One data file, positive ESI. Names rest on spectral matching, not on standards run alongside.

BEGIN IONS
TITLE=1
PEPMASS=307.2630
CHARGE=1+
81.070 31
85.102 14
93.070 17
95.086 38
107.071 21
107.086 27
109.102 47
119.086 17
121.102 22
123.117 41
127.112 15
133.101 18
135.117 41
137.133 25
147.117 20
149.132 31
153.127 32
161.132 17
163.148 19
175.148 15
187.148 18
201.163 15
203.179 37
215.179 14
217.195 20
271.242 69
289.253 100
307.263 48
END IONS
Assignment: The ion is C20H35O2+. Elutes at 659 s.
Peaks: 81.070 = C6H9+; 85.102 = C6H13+; 93.070 = C7H9+; 95.086 = C7H11+; 107.086 = C8H11+; 109.102 = C8H13+; 119.086 = C9H11+; 121.102 = C9H13+; 123.117 = C9H15+; 127.112 = C8H15O+; 133.101 = C10H13+; 135.117 = C10H15+; 137.133 = C10H17+; 147.117 = C11H15+; 149.132 = C11H17+; 153.127 = C10H17O+; 161.132 = C12H17+; 163.148 = C12H19+; 175.148 = C13H19+; 203.179 = C15H23+; 217.195 = C16H25+ loss of C4H10O2; 271.242 = C20H31+ loss of 2 H2O; 289.253 = C20H33O+ loss of H2O; 307.263 = C20H35O2+ precursor

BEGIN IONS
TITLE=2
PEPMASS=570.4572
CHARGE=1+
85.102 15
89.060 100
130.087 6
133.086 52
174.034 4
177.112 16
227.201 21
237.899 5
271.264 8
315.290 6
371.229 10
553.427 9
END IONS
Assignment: Likely formula C29H60O9 ([M+NH4]+, ion C29H64NO9+). Elutes at 665 s.
Peaks: 85.102 = C6H13+; 89.060 = C4H9O2+; 133.086 = C6H13O3+; 177.112 = C8H17O4+; 227.201 = C14H27O2+; 271.264 = C17H35O2+; 371.229 = C16H35O9+
Structure candidates for C29H60O9 [M+NH4]+, most likely first: CCCCCCCCCCCCCOCCOCCOCCOCCOCCOCCOCCOCCO 30%; CC(C)CCCCCCCCCCOCCOCCOCCOCCOCCOCCOCCOCCO 7%; none of these 63%

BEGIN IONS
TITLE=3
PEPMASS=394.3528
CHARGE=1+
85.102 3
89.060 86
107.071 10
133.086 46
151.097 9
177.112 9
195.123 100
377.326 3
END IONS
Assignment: Likely formula C21H44O5 ([M+NH4]+, ion C21H48NO5+). Elutes at 664 s.
Peaks: 107.071 = C4H11O3+; 151.097 = C6H15O4+; 195.123 = C8H19O5+
Structure candidates for C21H44O5 [M+NH4]+, most likely first: 2-[2-[2-(2-tridecoxyethoxy)ethoxy]ethoxy]ethanol, CCCCCCCCCCCCCOCCOCCOCCOCCO 13%; 2-[2-[2-(2-tridecan-7-yloxyethoxy)ethoxy]ethoxy]ethanol, CCCCCCC(CCCCCC)OCCOCCOCCOCCO 6%; CCCCCCCCCCCC(C)OCCOCCOCCOCCO (in silico) 4%; none of these 77%

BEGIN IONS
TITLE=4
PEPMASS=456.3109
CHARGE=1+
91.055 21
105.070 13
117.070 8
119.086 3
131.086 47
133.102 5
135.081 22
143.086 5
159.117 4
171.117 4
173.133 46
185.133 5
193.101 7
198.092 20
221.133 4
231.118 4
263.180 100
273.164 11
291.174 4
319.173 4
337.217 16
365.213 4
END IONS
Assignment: The ion is C28H42NO4+. Elutes at 669 s.
Peaks: 91.055 = C7H7+; 105.070 = C8H9+; 117.070 = C9H9+; 131.086 = C10H11+; 133.102 = C10H13+; 135.081 = C9H11O+; 143.086 = C11H11+; 159.117 = C12H15+; 171.117 = C13H15+; 173.133 = C13H17+; 185.133 = C14H17+; 193.101 = C15H13+; 198.092 = C13H12NO+; 221.133 = C17H17+; 263.180 = C20H23+; 337.217 = C23H29O2+

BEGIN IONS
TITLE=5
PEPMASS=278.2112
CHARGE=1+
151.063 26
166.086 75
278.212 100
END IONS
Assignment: 2-Ethylhexyl 4-(dimethylamino)benzoate, C17H27NO2, [M+H]+, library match (level 2). SMILES CCCCC(CC)COC(=O)c1ccc(N(C)C)cc1 Ambiguous: Terbucarb (CNC(=O)Oc1c(C(C)(C)C)cc(C)cc1C(C)(C)C) fits too. Elutes at 667 s.
Peaks: 151.063 = C8H9NO2+•; 166.086 = C9H12NO2+; 278.212 = C17H28NO2+ precursor

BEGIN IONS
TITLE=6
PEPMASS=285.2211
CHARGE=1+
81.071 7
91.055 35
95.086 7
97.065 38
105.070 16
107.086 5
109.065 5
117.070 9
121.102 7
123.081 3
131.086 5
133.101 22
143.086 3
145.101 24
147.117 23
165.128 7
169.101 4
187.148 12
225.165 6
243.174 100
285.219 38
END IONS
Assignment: The ion is C20H29O+. Class: Prenol lipids. Elutes at 659 s.
Peaks: 81.071 = C6H9+; 91.055 = C7H7+; 95.086 = C7H11+; 97.065 = C6H9O+; 105.070 = C8H9+; 107.086 = C8H11+; 109.065 = C7H9O+; 117.070 = C9H9+; 121.102 = C9H13+; 131.086 = C10H11+; 133.101 = C10H13+; 145.101 = C11H13+; 147.117 = C11H15+; 165.128 = C11H17O+; 169.101 = C13H13+; 187.148 = C14H19+ loss of C6H10O; 225.165 = C17H21+ loss of C3H8O; 243.174 = C17H23O+ loss of C3H6; 285.219 = C20H29O+ precursor

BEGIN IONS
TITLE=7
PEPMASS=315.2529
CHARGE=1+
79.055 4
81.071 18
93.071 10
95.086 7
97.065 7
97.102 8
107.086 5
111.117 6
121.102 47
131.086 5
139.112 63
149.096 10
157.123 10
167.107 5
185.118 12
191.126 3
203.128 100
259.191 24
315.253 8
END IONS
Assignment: Putatively Dibutyl sebacate (C18H34O4, [M+H]+): CCCCOC(=O)CCCCCCCCC(=O)OCCCC. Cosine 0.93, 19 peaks. Elutes at 669 s.
Peaks: 79.055 = C6H7+; 81.071 = C6H9+; 93.071 = C7H9+; 95.086 = C7H11+; 97.065 = C6H9O+; 97.102 = C7H13+; 107.086 = C8H11+; 111.117 = C8H15+; 121.102 = C9H13+; 131.086 = C10H11+; 139.112 = C9H15O+; 149.096 = C10H13O+; 157.123 = C9H17O2+ (piece *CCCCC(=O)OCCCC); 167.107 = C10H15O2+; 185.118 = C10H17O3+; 203.128 = C10H19O4+; 259.191 = C14H27O4+ (piece *OC(=O)CCCCCCCCC(=O)OCCCC); 315.253 = C18H35O4+ precursor

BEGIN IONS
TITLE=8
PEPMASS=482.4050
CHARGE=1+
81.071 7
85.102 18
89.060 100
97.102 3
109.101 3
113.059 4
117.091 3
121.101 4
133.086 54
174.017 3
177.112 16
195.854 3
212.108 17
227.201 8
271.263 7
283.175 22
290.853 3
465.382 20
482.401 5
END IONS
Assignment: Likely formula C25H52O7 ([M+NH4]+, ion C25H56NO7+). Class: Organooxygen compounds. Elutes at 667 s.
Peaks: 81.071 = C6H9+; 85.102 = C6H13+; 227.201 = C14H27O2+; 283.175 = C12H27O7+; 465.382 = C25H53O7+ loss of NH3; 482.401 = C25H56NO7+ precursor
Structure candidates for C25H52O7 [M+NH4]+, most likely first: CCCCCCCCCCCCCOCCOCCOCCOCCOCCOCCO 30%; CC(C)CCCCCCCCCCOCCOCCOCCOCCOCCOCCO 9%; none of these 61%

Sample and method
Source given for the study: environmental samples
Mass spectrometer: Q Exactive
Study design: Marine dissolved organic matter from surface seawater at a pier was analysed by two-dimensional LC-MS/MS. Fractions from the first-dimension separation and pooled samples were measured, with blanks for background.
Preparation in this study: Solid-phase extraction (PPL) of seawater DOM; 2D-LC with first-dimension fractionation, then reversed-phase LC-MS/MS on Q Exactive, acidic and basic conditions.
Setting: surface seawater, pier
Material: seawater dissolved organic matter
Method: acidic mobile phase
Title: 2D-DOM I
Keywords: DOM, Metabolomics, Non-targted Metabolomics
